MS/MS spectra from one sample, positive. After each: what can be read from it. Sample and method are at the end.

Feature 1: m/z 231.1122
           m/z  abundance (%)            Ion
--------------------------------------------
       86.0963              8
      130.0648             16       C9H8N+
      143.0714             40     C10H9N+•
      144.0792              9 C10H10N+ (loss of C3H5NO2)
      146.0568              8
      154.0624             10
      156.0833              9
      158.0951            100 C11H12N+ (loss of C2H3NO2)
      159.0977             11
      167.0683              8
      168.0797             20 C12H10N+ (loss of CH5NO2)
      188.0706             22
      214.0851             47 C13H12NO2+ (loss of NH3)
      231.1120             51 C13H15N2O2+ precursor
Call: Level 3: C13H14N2O2 | [M+H]+ | Tetrahydroharman-3-carboxylic acid or isomer | O=C(O)C1Cc2c([nH]c3ccccc23)C(C)N1. Class: Alkaloids and derivatives > Harmala alkaloids. RT = 95 s

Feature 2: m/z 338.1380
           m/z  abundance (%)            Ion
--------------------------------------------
      128.0478              9       C9H6N+
      130.0669             11
      144.0432             17      C9H6NO+
      146.0587              7      C9H8NO+
      171.0653              5
      227.0780              6
      260.1058             11 C18H14NO+ (loss of C2H6O3)
      268.1278              6
      274.1201             28 C19H16NO+ (loss of CH2O2 + H2O)
      275.1208             10
      292.1318              6 C19H18NO2+ (loss of CH2O2)
      320.1267            100 C20H18NO3+ (loss of H2O)
      321.1303             25
      338.1383             16 C20H20NO4+ precursor
Call: Composition C20H20NO4+; not identified further. RT = 198 s

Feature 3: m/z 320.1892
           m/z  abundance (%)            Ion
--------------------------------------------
       75.0240              7
      102.0537              8     C4H8NO2+
      149.0250              4     C5H9O3S+
      155.1446              6
      166.0524            100   C5H12NO3S+
      180.1742             15     C12H22N+
      210.1851             24    C13H24NO+
      220.0716              6
      256.1899             88 C14H26NO3+ (loss of CH4OS)
      257.1959             11
      287.1463             10
      288.1580              6
      291.1756              7
      320.1895              8 C15H30NO4S+ precursor
Call: C15H30NO4S+; most likely C15H29NO4S as [M+H]+. No structure assigned. Likely class: Carboxylic acids and derivatives. RT = 196 s.
Chance of each structure for C15H29NO4S [M+H]+: 2-(decanoylamino)-4-methylsulfinylbutanoic acid, CCCCCCCCCC(=O)NC(CCS(C)=O)C(=O)O (in silico) (0.16); something else (0.84)

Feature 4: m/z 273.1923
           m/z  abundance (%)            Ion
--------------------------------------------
       86.0953              3      C5H12N+
       99.0800              3      C6H11O+
      112.0869              3     C5H10N3+
      115.0849              6    C5H11N2O+
      116.0704             10    C5H10NO2+
      120.0803              4      C8H10N+
      130.0640              4       C9H8N+
      130.0961              6    C5H12N3O+
      158.0915             15   C6H12N3O2+
      170.1543              4
      175.1171             10 C6H15N4O2+ (loss of C6H10O)
      214.1430             11 C11H20NO3+ (loss of CH5N3)
      256.1676             10
      273.1922            100 C12H25N4O3+ precursor
Call: C12H25N4O3+; most likely C12H24N4O3 as [M+H]+. No structure assigned. Likely class: Carboxylic acids and derivatives. RT = 105 s

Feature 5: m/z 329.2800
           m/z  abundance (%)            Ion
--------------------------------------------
       84.0799             64      C5H10N+
       86.0972              5
      126.1264              8
      129.1015             52    C6H13N2O+
      130.0864             33    C6H12NO2+
      147.1120             30   C6H15N2O2+
      168.1379             12
      169.1423              5
      196.1318              5
      266.2528              7
      311.2697              5
      312.2574              6
      327.2282              9
      329.2794            100 C18H37N2O3+ precursor
Call: Tentative: Lys-C12:0 (C18H36N2O3, [M+H]+), CCCCCCCCCCCC(=O)NC(CCCCN)C(=O)O, or a close isomer. The spectrum does not place double bonds or branches. Belongs to Organic acids and derivatives > Carboxylic acids and derivatives. RT = 196 s

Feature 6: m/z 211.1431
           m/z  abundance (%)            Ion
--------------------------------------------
       81.0744              7
       86.0948             23      C5H12N+
       98.0609             11
      112.0502              3
      114.0900              4 C6H12NO+ (loss of C5H7NO)
      154.0722              3  C7H10N2O2+•
      171.0899              4
      183.1477              7 C10H19N2O+ (loss of CO)
      183.1682              4
      192.0141              7
      196.0650              2
      202.1218              5
      211.1436            100 C11H19N2O2+ precursor
Call: Composition C11H19N2O2+; not identified further. RT = 353 s.
Chance of each structure for C11H18N2O2 [M+H]+: Cyclo(proline-leucine), CC(C)CC1NC(=O)C2CCCN2C1=O (0.11); CCCCC1NC(=O)C2CCCN2C1=O (0.09); something else (0.80)

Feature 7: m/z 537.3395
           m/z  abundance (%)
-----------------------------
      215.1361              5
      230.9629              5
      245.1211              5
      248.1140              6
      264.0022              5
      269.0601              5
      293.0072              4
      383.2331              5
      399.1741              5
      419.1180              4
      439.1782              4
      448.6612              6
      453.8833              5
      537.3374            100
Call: No annotation. RT = 295 s

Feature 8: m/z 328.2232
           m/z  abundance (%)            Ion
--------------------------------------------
       86.0954              9      C5H12N+
      169.1333              8    C9H17N2O+
      185.1647              7   C10H21N2O+
      197.1280             13  C10H17N2O2+
      215.1399              6
      229.1546            100
      230.1577             11
      328.2230             22 C16H30N3O4+ precursor
Call: C16H30N3O4+; most likely C16H29N3O4 as [M+H]+. No structure assigned. Likely class: Carboxylic acids and derivatives. RT = 130 s.
Chance of each structure for C16H29N3O4 [M+H]+: Diprotin B, CC(C)CC(NC(=O)C1CCCN1C(=O)C(N)C(C)C)C(=O)O (0.50); CCC(C)C(NC(=O)C1CCCN1C(=O)C(N)C(C)C)C(=O)O (0.31); something else (0.19)

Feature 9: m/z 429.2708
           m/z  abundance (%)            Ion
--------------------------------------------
       86.0956             18      C5H12N+
      110.0717              5
      130.0644              9       C9H8N+
      136.0764              4
      199.1806             15
      203.1017            100   C8H15N2O4+
      204.1052              7
      227.1794              5
Call: C20H37N4O6+; most likely C20H36N4O6 as [M+H]+. No structure assigned. Likely class: Polypeptides. RT = 99 s

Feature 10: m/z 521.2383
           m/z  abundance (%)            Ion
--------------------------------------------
      107.0482              7       C7H7O+
      136.0746             22     C8H10NO+
      154.0725              6
      155.0803             10   C7H11N2O2+
      261.1223            100  C14H17N2O3+
      262.1252             15
      341.2176              5
Call: Composition C28H33N4O6+; not identified further. Likely class: Carboxylic acids and derivatives. RT = 89 s

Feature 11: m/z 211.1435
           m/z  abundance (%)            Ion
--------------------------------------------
       86.0952             25      C5H12N+
       87.0971              5
       98.0597             11      C5H8NO+
       99.0622              3
      105.0299              3
      114.0896              3 C6H12NO+ (loss of C5H7NO)
      125.9859              6
      154.0721              4  C7H10N2O2+•
      155.1527              5 C9H19N2+ (loss of C2O2)
      156.0750              3
      168.0809              3
      177.0737              3
      196.1219              3
      211.1429            100 C11H19N2O2+ precursor
Call: C11H19N2O2+; most likely C11H18N2O2 as [M+H]+. No structure assigned. Likely class: Carboxylic acids and derivatives. RT = 306 s

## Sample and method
Instrument: maXis
Study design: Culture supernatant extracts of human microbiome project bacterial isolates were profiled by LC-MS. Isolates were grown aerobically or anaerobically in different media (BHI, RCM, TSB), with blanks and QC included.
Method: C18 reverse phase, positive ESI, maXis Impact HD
Run type: blank
Project: HMP cultures full set
